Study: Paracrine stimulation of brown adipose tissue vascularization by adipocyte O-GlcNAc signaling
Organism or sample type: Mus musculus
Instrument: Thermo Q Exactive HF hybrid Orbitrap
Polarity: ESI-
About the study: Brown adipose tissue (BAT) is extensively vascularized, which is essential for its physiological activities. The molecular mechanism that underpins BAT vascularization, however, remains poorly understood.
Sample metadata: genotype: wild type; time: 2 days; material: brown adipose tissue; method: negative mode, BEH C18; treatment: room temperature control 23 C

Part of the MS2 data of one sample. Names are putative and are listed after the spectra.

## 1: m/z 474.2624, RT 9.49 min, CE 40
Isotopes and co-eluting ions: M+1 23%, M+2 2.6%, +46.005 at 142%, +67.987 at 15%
{"peak_list": [[474.2626, 26, "precursor"], [302.9894, 1], [277.2172, 100, "C18H29O2-"], [214.0487, 3], [196.0381, 13, "C5H11NO5P-"], [152.9960, 2], [140.0120, 6, "C2H7NO4P-"], [78.9591, 22, "O3P-"]]}
## 2: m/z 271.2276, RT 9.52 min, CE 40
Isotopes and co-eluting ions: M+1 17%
{"peak_list": [[271.2278, 94, "precursor"], [225.2225, 16, "C15H29O-"], [59.0138, 100, "C2H3O2-"]]}
## 3: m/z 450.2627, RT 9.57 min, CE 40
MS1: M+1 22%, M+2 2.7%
{"peak_list": [[450.2627, 25, "precursor"], [253.2172, 100, "C16H29O2-"], [214.0487, 2], [196.0381, 9, "C5H11NO5P-"], [152.9959, 1], [140.0120, 5, "C2H7NO4P-"], [78.9590, 15, "O3P-"], [50.0304, 1]]}
## 4: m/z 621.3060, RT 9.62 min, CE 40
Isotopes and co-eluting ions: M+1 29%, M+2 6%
{"peak_list": [[621.3071, 100, "precursor"], [441.2416, 5, "C23H38O6P-"], [315.0487, 10, "C9H16O10P-"], [306.2527, 1], [305.2487, 54, "C20H33O2-"], [259.0229, 1], [241.0120, 33, "C6H10O8P-"], [223.0013, 2], [171.0065, 1], [152.9961, 57, "C3H6O5P-"], [150.9805, 1], [96.9697, 15, "H2O4P-"], [78.9591, 63, "O3P-"], [69.0357, 4, "C4H5O-"], [59.0138, 1]]}
## 5: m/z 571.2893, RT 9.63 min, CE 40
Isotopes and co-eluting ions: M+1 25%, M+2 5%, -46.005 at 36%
{"peak_list": [[571.2900, 100, "precursor"], [391.2257, 6, "C19H36O6P-"], [315.0488, 10, "C9H16O10P-"], [255.2330, 84, "C16H31O2-"], [241.0119, 34, "C6H10O8P-"], [223.0014, 2], [152.9960, 61, "C3H6O5P-"], [150.9805, 1], [142.8226, 1], [96.9697, 14, "H2O4P-"], [78.9590, 60, "O3P-"]]}
## 6: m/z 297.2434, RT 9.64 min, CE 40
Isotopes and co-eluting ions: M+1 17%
{"peak_list": [[297.2436, 80, "precursor"], [251.2379, 6, "C17H31O-"], [183.0123, 6], [59.0138, 100, "C2H3O2-"]]}
## 7: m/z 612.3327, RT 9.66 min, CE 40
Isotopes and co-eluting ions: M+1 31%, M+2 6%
{"peak_list": [[553.3116, 3], [552.3094, 100, "C29H47NO7P-"], [327.2332, 61, "C22H31O2-"], [283.2431, 19, "C21H31-"], [242.0799, 6, "C7H17NO6P-"], [229.1961, 3], [224.0694, 19, "C7H15NO5P-"], [168.0433, 7, "C4H11NO4P-"], [152.9960, 6, "C3H6O5P-"], [138.0778, 1], [78.9591, 42, "O3P-"], [59.0138, 5, "C2H3O2-"]]}
## 8: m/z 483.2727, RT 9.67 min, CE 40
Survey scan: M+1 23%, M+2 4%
{"peak_list": [[483.2730, 55, "precursor"], [255.2330, 100, "C16H31O2-"], [227.0327, 5, "C6H12O7P-"], [171.0067, 1], [152.9961, 31, "C3H6O5P-"], [96.9695, 1], [78.9591, 15, "O3P-"]]}

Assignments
1 (474.2624): lysophosphatidylethanolamine; LPE 18:3; C23H42NO7P; [M-H]-. The chain is known only by its carbons and double bonds.
2 (271.2276): Composition C16H31O3-; not identified further. Likely class: Fatty Acyls.
3 (450.2627): lysophosphatidylethanolamine; LPE 16:1; C21H42NO7P; [M-H]-. The chain is known only by its carbons and double bonds.
4 (621.3060): Level 3: LPI 20:3 | C29H51O12P | [M-H]-.
5 (571.2893): Fragments are those of a lysophosphatidylinositol. Mass fits LPI 16:0, C25H49O12P, as [M-H]-.
6 (297.2434): Composition C18H33O3-; not identified further. Likely class: Fatty Acyls.
7 (612.3327): LPC 22:6, C30H50NO7P, [M+HCOO]-; lysophosphatidylcholine by its class-specific fragments.
8 (483.2727): Level 3: LPG 16:0 | C22H45O9P | [M-H]-. Branching and the place of the chain on the backbone are not determined.
